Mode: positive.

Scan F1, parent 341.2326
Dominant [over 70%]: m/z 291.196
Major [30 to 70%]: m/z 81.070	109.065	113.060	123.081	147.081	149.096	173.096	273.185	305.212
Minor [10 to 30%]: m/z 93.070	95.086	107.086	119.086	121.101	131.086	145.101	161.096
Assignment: Ion C19H33O5+, likely [M+H]+ of C19H32O5; structure open. Eluted at 7.7 min.
Peaks:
305.212 = C19H29O3+
291.196 = C18H27O3+
273.185 = C18H25O2+
173.096 = C12H13O+
161.096 = C11H13O+
149.096 = C10H13O+
147.081 = C10H11O+
145.101 = C11H13+
131.086 = C10H11+
123.081 = C8H11O+
121.101 = C9H13+
119.086 = C9H11+
113.060 = C6H9O2+
109.065 = C7H9O+
107.086 = C8H11+
95.086 = C7H11+
93.070 = C7H9+
81.070 = C6H9+

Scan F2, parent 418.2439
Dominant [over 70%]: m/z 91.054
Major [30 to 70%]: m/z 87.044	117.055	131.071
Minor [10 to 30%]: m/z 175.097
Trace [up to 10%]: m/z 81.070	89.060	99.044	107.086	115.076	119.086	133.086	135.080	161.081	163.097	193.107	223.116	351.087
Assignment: Ion C20H36NO8+, likely [M+NH4]+ of C20H32O8; structure open. Eluted at 7.8 min.
Possible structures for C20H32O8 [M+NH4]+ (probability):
23% O=C(O)CCOCCOCCOCCOCCOCCOCc1ccccc1
13% O=C(CCOCCOCCOCCOCCOCCO)OCc1ccccc1
64% other
Peaks:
175.097 = C8H15O4+
161.081 = C7H13O4+
131.071 = C6H11O3+
117.055 = C5H9O3+
91.054 = C7H7+
89.060 = C4H9O2+
87.044 = C4H7O2+

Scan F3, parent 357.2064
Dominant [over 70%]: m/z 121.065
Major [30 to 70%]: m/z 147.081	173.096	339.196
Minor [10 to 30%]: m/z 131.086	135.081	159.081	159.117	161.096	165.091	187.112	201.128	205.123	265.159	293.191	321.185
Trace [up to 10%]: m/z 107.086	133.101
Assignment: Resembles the [M+H]+ spectrum of 17alpha-Ethinylestradiol-3-methylether (C#CC1(O)CCC2C3CCc4cc(OC)ccc4C3CCC21C, m/z 311.2006); the precursor differs by +CH2O2. So [M+H]+ of C22H28O4. The scaffold is a hypothesis. Eluted at 7.8 min.
Peaks:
339.196 = C22H27O3+
293.191 = C21H25O+
265.159 = C19H21O+
205.123 = C13H17O2+
187.112 = C13H15O+
173.096 = C12H13O+
165.091 = C10H13O2+
161.096 = C11H13O+
159.117 = C12H15+
159.081 = C11H11O+
147.081 = C10H11O+
135.081 = C9H11O+
131.086 = C10H11+
121.065 = C8H9O+
107.086 = C8H11+

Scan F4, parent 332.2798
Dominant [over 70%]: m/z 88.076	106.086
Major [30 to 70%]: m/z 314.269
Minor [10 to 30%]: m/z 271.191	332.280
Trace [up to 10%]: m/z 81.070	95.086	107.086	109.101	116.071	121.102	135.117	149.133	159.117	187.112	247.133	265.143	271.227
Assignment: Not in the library, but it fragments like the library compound (O=C(CCCCCCCCCO)N(CCO)CCO) offset by +56.0626 = +C4H8. Formula C18H37NO4, [M+H]+. The formula is firmer than the structure. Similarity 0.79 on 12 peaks. Eluted at 7.8 min.
Peaks:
332.280 = C18H38NO4+ precursor
314.269 = C18H36NO3+
271.227 = C16H31O3+
149.133 = C11H17+
135.117 = C10H15+
107.086 = C8H11+
106.086 = C4H12NO2+
95.086 = C7H11+
88.076 = C4H10NO+
81.070 = C6H9+

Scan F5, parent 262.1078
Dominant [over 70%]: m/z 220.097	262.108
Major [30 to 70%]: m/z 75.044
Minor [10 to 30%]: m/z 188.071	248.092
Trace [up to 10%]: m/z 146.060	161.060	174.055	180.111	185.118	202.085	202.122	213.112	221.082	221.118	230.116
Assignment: The ion is C14H16NO4+. Eluted at 7.8 min.
Peaks:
262.108 = C14H16NO4+ precursor
248.092 = C13H14NO4+
220.097 = C12H14NO3+
188.071 = C11H10NO2+
174.055 = C10H8NO2+
146.060 = C9H8NO+
75.044 = C3H7O2+

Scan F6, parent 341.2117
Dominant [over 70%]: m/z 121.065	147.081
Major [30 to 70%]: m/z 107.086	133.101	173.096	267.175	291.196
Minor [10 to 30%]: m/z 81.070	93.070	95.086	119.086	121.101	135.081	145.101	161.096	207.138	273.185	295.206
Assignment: The ion is C22H29O3+. Eluted at 7.8 min.
Peaks:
295.206 = C21H27O+
291.196 = C18H27O3+
273.185 = C18H25O2+
267.175 = C19H23O+
207.138 = C13H19O2+
173.096 = C12H13O+
161.096 = C11H13O+
147.081 = C10H11O+
145.101 = C11H13+
135.081 = C9H11O+
121.101 = C9H13+
121.065 = C8H9O+
119.086 = C9H11+
107.086 = C8H11+
95.086 = C7H11+
93.070 = C7H9+
81.070 = C6H9+

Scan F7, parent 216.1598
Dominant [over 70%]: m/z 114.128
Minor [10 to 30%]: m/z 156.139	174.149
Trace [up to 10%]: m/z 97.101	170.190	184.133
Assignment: Ion C11H22NO3+, likely [M+H]+ of C11H21NO3; structure open. Likely class: Carboxylic acids and derivatives. Eluted at 7.8 min.
Possible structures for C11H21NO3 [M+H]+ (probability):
48% methyl (2S)-2-acetamidooctanoate, CCCCCCC(NC(C)=O)C(=O)OC
52% other
Peaks:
174.149 = C9H20NO2+
156.139 = C9H18NO+
114.128 = C7H16N+

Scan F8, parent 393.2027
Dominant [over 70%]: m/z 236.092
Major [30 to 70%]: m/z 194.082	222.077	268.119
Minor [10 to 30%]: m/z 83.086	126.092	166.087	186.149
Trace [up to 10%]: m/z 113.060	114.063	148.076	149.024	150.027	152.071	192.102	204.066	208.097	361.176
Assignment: The ion is C20H29N2O6+. Eluted at 7.9 min.
Peaks:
361.176 = C19H25N2O5+
268.119 = C13H18NO5+
236.092 = C12H14NO4+
222.077 = C11H12NO4+
208.097 = C11H14NO3+
204.066 = C11H10NO3+
194.082 = C10H12NO3+
192.102 = C11H14NO2+
186.149 = C10H20NO2+
166.087 = C9H12NO2+
148.076 = C9H10NO+
126.092 = C7H12NO+
113.060 = C6H9O2+
83.086 = C6H11+

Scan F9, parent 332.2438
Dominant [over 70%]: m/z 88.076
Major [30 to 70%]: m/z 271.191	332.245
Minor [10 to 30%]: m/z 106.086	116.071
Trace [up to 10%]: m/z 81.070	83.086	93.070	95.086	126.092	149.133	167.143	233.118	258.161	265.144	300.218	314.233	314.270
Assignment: Ion C17H34NO5+, likely [M+H]+ of C17H33NO5; structure open. Eluted at 7.9 min.
Possible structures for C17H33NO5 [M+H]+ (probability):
21% O=C(O)CCCCCCCCCCCC(=O)OCCNCCO (in silico)
79% other
Peaks:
332.245 = C17H34NO5+ precursor
271.191 = C15H27O4+
149.133 = C11H17+
116.071 = C5H10NO2+
106.086 = C4H12NO2+
88.076 = C4H10NO+

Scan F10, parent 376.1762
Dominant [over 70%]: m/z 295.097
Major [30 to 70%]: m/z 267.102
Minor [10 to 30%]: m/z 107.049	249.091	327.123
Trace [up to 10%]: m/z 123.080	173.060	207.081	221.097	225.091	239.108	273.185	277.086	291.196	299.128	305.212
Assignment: The ion is C20H26NO6+. Eluted at 8.0 min.
Peaks:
327.123 = C19H19O5+
299.128 = C18H19O4+
295.097 = C18H15O4+
277.086 = C18H13O3+
267.102 = C17H15O3+
249.091 = C17H13O2+
225.091 = C15H13O2+
107.049 = C7H7O+

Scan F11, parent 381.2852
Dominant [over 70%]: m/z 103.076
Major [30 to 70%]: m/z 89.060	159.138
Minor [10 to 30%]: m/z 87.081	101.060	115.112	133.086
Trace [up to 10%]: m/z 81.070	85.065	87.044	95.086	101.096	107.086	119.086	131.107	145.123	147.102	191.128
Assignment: Ion C19H41O7+, likely [M+H]+ of C19H40O7; structure open. Eluted at 8.0 min.
Peaks:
191.128 = C9H19O4+
159.138 = C9H19O2+
147.102 = C7H15O3+
145.123 = C8H17O2+
131.107 = C7H15O2+
119.086 = C9H11+
115.112 = C7H15O+
107.086 = C8H11+
103.076 = C5H11O2+
101.096 = C6H13O+
101.060 = C5H9O2+
95.086 = C7H11+
89.060 = C4H9O2+
87.081 = C5H11O+
87.044 = C4H7O2+
85.065 = C5H9O+
81.070 = C6H9+

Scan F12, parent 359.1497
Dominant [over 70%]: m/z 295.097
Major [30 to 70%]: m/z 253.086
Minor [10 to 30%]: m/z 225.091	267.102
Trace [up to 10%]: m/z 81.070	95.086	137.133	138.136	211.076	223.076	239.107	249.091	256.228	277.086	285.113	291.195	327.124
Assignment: Ion C20H23O6+, likely [M+H]+ of C20H22O6; structure open. Eluted at 8.0 min.
Possible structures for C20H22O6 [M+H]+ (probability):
20% COC(=O)CCc1ccc(O)c(-c2cc(CCC(=O)OC)ccc2O)c1 (in silico)
4% COCc1cc(-c2cc(C(C)=O)c(O)c(C(C)=O)c2)cc(COC)c1O
76% other
Peaks:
327.124 = C19H19O5+
295.097 = C18H15O4+
277.086 = C18H13O3+
267.102 = C17H15O3+
253.086 = C16H13O3+
249.091 = C17H13O2+
225.091 = C15H13O2+

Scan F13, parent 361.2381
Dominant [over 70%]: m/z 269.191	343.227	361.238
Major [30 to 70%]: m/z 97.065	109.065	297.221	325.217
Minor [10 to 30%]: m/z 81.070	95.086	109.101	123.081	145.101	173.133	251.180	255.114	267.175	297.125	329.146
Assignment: Ion C22H33O4+, likely [M+H]+ of C22H32O4; structure open. Likely class: Steroids and steroid derivatives. Eluted at 8.2 min.
Possible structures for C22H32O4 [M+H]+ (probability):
10% 9alpha-hydroxy-3-oxo-23,24-bisnorchol-4-en-22-oate, CC(C(=O)O)C1CCC2C3CCC4=CC(=O)CCC4(C)C3(O)CCC12C
3% CC(C(=O)O)C1CC2=CC(=O)CCC2(C)C2CCC3(C)C(O)CCC3C12
87% other
Peaks:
361.238 = C22H33O4+ precursor
343.227 = C22H31O3+
325.217 = C22H29O2+
297.221 = C21H29O+
269.191 = C19H25O+
267.175 = C19H23O+
251.180 = C19H23+
173.133 = C13H17+
145.101 = C11H13+
123.081 = C8H11O+
109.101 = C8H13+
109.065 = C7H9O+
97.065 = C6H9O+
95.086 = C7H11+
81.070 = C6H9+

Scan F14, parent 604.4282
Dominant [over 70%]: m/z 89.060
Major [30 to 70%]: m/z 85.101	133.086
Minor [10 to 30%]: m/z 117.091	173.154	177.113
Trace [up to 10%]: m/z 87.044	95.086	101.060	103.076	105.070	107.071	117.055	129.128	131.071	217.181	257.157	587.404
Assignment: Ion C28H62NO12+, likely [M+NH4]+ of C28H58O12; structure open. Likely class: Organooxygen compounds. Eluted at 8.3 min.
Possible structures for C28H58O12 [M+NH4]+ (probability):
49% CCCCCCOCCOCCOCCOCCOCCOCCOCCOCCOCCOCCOCCO
4% CCC(C)CCOCCOCCOCCOCCOCCOCCOCCOCCOCCOCCOCCO (in silico)
47% other
Peaks:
217.181 = C12H25O3+
177.113 = C8H17O4+
173.154 = C10H21O2+
131.071 = C6H11O3+
129.128 = C8H17O+
117.091 = C6H13O2+
117.055 = C5H9O3+
89.060 = C4H9O2+
87.044 = C4H7O2+
85.101 = C6H13+

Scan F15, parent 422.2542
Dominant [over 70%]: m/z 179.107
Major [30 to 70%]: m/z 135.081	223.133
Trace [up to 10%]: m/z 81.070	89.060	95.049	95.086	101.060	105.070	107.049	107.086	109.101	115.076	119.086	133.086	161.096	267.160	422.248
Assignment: The ion is C23H36NO6+. Eluted at 8.3 min.
Peaks:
267.160 = C15H23O4+
223.133 = C13H19O3+
179.107 = C11H15O2+
135.081 = C9H11O+
107.049 = C7H7O+

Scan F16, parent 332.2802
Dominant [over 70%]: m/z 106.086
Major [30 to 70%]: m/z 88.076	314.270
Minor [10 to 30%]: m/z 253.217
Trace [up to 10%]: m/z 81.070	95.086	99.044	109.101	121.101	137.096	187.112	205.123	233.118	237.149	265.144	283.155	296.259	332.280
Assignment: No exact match. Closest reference: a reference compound, O=C(CCCCCCCCCO)N(CCO)CCO ([M+H]+ 276.2169), shifted by +56.0626 (+C4H8). Ion C18H38NO4+, neutral C18H37NO4. The scaffold is a hypothesis. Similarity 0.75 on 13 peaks. Eluted at 8.3 min.
Peaks:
332.280 = C18H38NO4+ precursor
314.270 = C18H36NO3+
296.259 = C18H34NO2+
106.086 = C4H12NO2+
95.086 = C7H11+
88.076 = C4H10NO+
81.070 = C6H9+

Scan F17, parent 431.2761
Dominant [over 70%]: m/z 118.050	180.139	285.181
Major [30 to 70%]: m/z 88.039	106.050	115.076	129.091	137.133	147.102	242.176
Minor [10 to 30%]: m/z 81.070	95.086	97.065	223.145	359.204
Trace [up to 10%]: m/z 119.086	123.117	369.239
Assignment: Ion C21H39N2O7+, likely [M+H]+ of C21H38N2O7; structure open. Eluted at 8.4 min.
Peaks:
369.239 = C19H33N2O5+
285.181 = C14H25N2O4+
242.176 = C13H24NO3+
223.145 = C12H19N2O2+
180.139 = C11H18NO+
147.102 = C7H15O3+
137.133 = C10H17+
129.091 = C7H13O2+
123.117 = C9H15+
119.086 = C9H11+
118.050 = C4H8NO3+
115.076 = C6H11O2+
106.050 = C3H8NO3+
97.065 = C6H9O+
95.086 = C7H11+
88.039 = C3H6NO2+
81.070 = C6H9+

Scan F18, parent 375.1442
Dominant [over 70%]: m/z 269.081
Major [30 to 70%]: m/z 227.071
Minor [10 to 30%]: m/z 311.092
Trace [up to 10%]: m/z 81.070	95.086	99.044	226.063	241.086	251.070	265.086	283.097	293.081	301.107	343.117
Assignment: Ion C20H23O7+, likely [M+H]+ of C20H22O7; structure open. Eluted at 8.4 min.
Peaks:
311.092 = C18H15O5+
269.081 = C16H13O4+
265.086 = C17H13O3+
241.086 = C15H13O3+
227.071 = C14H11O3+
99.044 = C5H7O2+

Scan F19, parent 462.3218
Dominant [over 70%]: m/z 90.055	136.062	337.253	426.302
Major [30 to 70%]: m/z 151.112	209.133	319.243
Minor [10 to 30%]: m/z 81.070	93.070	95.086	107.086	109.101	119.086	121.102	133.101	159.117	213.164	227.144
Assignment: The ion is C27H44NO5+. Eluted at 8.4 min.
Peaks:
426.302 = C27H40NO3+
337.253 = C24H33O+
319.243 = C24H31+
227.144 = C16H19O+
213.164 = C16H21+
209.133 = C16H17+
159.117 = C12H15+
151.112 = C10H15O+
121.102 = C9H13+
119.086 = C9H11+
109.101 = C8H13+
107.086 = C8H11+
95.086 = C7H11+
93.070 = C7H9+
90.055 = C3H8NO2+
81.070 = C6H9+

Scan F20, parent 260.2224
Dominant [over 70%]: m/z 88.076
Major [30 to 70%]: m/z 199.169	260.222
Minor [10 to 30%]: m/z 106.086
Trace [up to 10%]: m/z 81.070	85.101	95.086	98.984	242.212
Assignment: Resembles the [M+H]+ spectrum of Lauryl diethanolamide (CCCCCCCCCCCC(=O)N(CCO)CCO, m/z 288.2533); the precursor differs by -C2H4. Likely C14H29NO3, observed as [M+H]+. Reads as C2H4 fewer (chain two carbons shorter). Treat the relationship as a lead only. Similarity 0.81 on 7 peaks. Eluted at 8.5 min.
Peaks:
260.222 = C14H30NO3+ precursor
242.212 = C14H28NO2+
199.169 = C12H23O2+
106.086 = C4H12NO2+
95.086 = C7H11+
88.076 = C4H10NO+
85.101 = C6H13+
81.070 = C6H9+

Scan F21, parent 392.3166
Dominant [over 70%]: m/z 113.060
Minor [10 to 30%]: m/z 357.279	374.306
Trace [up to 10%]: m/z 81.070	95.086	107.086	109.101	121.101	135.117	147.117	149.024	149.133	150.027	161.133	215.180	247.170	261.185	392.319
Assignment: Ion formula probably C24H42NO3+. Eluted at 8.6 min.
Peaks:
392.319 = C24H42NO3+ precursor
374.306 = C24H40NO2+
357.279 = C24H37O2+
149.024 = C8H5O3+
113.060 = C6H9O2+

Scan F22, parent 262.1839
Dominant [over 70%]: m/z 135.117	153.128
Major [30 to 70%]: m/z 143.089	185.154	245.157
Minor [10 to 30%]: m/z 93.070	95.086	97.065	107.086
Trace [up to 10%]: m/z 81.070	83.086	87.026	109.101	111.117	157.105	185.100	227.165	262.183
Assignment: Level 4: C13H28NO2S+. Eluted at 8.6 min.
Peaks:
262.183 = C13H28NO2S+ precursor
245.157 = C13H25O2S+
185.154 = C11H21O2+
185.100 = C10H17OS+
157.105 = C9H17S+
153.128 = C10H17O+
143.089 = C8H15S+
135.117 = C10H15+
111.117 = C8H15+
109.101 = C8H13+
107.086 = C8H11+
97.065 = C6H9O+
95.086 = C7H11+
93.070 = C7H9+
87.026 = C4H7S+
83.086 = C6H11+
81.070 = C6H9+

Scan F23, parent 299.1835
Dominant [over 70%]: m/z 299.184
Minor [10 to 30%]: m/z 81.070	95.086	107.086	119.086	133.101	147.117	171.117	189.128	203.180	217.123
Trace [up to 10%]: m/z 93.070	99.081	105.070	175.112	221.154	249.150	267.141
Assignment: Ion C14H28NaO5+, likely [M+Na]+ of C14H28O5; structure open. This ion alone may not settle the call. Eluted at 8.6 min.
Peaks:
299.184 = C14H28NaO5+ precursor
221.154 = C14H21O2+
189.128 = C13H17O+
175.112 = C12H15O+
171.117 = C13H15+
147.117 = C11H15+
119.086 = C9H11+
107.086 = C8H11+
105.070 = C8H9+
99.081 = C6H11O+
95.086 = C7H11+
93.070 = C7H9+
81.070 = C6H9+

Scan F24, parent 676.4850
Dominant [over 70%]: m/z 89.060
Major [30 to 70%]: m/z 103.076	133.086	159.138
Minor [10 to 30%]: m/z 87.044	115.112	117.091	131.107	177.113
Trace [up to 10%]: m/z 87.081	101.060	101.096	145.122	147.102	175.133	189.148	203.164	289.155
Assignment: Ion C32H70NO13+, likely [M+NH4]+ of C32H66O13; structure open. Likely class: Organooxygen compounds. Eluted at 8.7 min.
Peaks:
203.164 = C11H23O3+
189.148 = C10H21O3+
177.113 = C8H17O4+
175.133 = C9H19O3+
159.138 = C9H19O2+
147.102 = C7H15O3+
145.122 = C8H17O2+
131.107 = C7H15O2+
117.091 = C6H13O2+
115.112 = C7H15O+
103.076 = C5H11O2+
101.096 = C6H13O+
101.060 = C5H9O2+
89.060 = C4H9O2+
87.081 = C5H11O+
87.044 = C4H7O2+

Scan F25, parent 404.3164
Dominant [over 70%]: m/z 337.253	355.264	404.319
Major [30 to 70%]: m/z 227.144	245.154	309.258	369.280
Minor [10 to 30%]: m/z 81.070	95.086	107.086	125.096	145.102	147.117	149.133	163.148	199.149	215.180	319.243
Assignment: The ion is C25H42NO3+. Eluted at 8.7 min.
Peaks:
404.319 = C25H42NO3+ precursor
369.280 = C25H37O2+
355.264 = C24H35O2+
337.253 = C24H33O+
319.243 = C24H31+
309.258 = C23H33+
245.154 = C16H21O2+
215.180 = C16H23+
199.149 = C15H19+
163.148 = C12H19+
149.133 = C11H17+
147.117 = C11H15+
145.102 = C11H13+
125.096 = C8H13O+
107.086 = C8H11+
95.086 = C7H11+
81.070 = C6H9+

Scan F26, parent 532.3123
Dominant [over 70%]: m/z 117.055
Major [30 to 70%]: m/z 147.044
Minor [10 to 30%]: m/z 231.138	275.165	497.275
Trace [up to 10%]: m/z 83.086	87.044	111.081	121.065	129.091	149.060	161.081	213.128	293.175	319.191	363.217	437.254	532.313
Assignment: Ion C26H46NO10+, likely [M+NH4]+ of C26H42O10; structure open. Eluted at 8.8 min.
Peaks:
532.313 = C26H46NO10+ precursor
497.275 = C26H41O9+
275.165 = C17H23O3+
231.138 = C15H19O2+
213.128 = C15H17O+
161.081 = C7H13O4+
147.044 = C9H7O2+
129.091 = C7H13O2+
121.065 = C8H9O+
117.055 = C5H9O3+
83.086 = C6H11+

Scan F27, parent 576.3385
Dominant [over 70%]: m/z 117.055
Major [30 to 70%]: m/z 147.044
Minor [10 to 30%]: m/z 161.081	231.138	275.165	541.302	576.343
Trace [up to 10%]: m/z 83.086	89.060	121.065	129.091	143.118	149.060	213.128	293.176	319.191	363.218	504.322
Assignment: Ion C28H50NO11+, likely [M+NH4]+ of C28H46O11; structure open. Eluted at 8.8 min.
Peaks:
576.343 = C28H50NO11+ precursor
541.302 = C28H45O10+
275.165 = C17H23O3+
231.138 = C15H19O2+
213.128 = C15H17O+
161.081 = C7H13O4+
149.060 = C9H9O2+
147.044 = C9H7O2+
129.091 = C7H13O2+
121.065 = C8H9O+
117.055 = C5H9O3+
83.086 = C6H11+

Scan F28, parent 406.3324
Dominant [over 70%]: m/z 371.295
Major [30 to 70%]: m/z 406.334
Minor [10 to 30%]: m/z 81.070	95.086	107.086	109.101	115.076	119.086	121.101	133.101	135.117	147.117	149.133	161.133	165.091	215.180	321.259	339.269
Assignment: The ion is C25H44NO3+. Eluted at 9.0 min.
Peaks:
406.334 = C25H44NO3+ precursor
371.295 = C25H39O2+
339.269 = C24H35O+
321.259 = C24H33+
215.180 = C16H23+
165.091 = C10H13O2+
161.133 = C12H17+
149.133 = C11H17+
147.117 = C11H15+
135.117 = C10H15+
121.101 = C9H13+
119.086 = C9H11+
115.076 = C6H11O2+
109.101 = C8H13+
107.086 = C8H11+
95.086 = C7H11+
81.070 = C6H9+

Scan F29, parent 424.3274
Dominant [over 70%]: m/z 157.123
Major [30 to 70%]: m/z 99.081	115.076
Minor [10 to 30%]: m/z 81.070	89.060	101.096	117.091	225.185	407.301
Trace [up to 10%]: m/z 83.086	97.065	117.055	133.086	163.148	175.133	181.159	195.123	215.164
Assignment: Ion C21H46NO7+, likely [M+NH4]+ of C21H42O7; structure open. Likely class: Organooxygen compounds. Eluted at 9.0 min.
Possible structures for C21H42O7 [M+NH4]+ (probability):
41% C=CCOCC(C)OCC(C)OCC(C)OCC(C)OCC(C)OCC(C)O
59% other
Peaks:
407.301 = C21H43O7+
225.185 = C14H25O2+
215.164 = C12H23O3+
195.123 = C8H19O5+
181.159 = C12H21O+
175.133 = C9H19O3+
163.148 = C12H19+
157.123 = C9H17O2+
117.091 = C6H13O2+
117.055 = C5H9O3+
115.076 = C6H11O2+
101.096 = C6H13O+
99.081 = C6H11O+
97.065 = C6H9O+
89.060 = C4H9O2+
83.086 = C6H11+
81.070 = C6H9+

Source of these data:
Source given for the study: environmental samples
Acquired on: Q Exactive
Material: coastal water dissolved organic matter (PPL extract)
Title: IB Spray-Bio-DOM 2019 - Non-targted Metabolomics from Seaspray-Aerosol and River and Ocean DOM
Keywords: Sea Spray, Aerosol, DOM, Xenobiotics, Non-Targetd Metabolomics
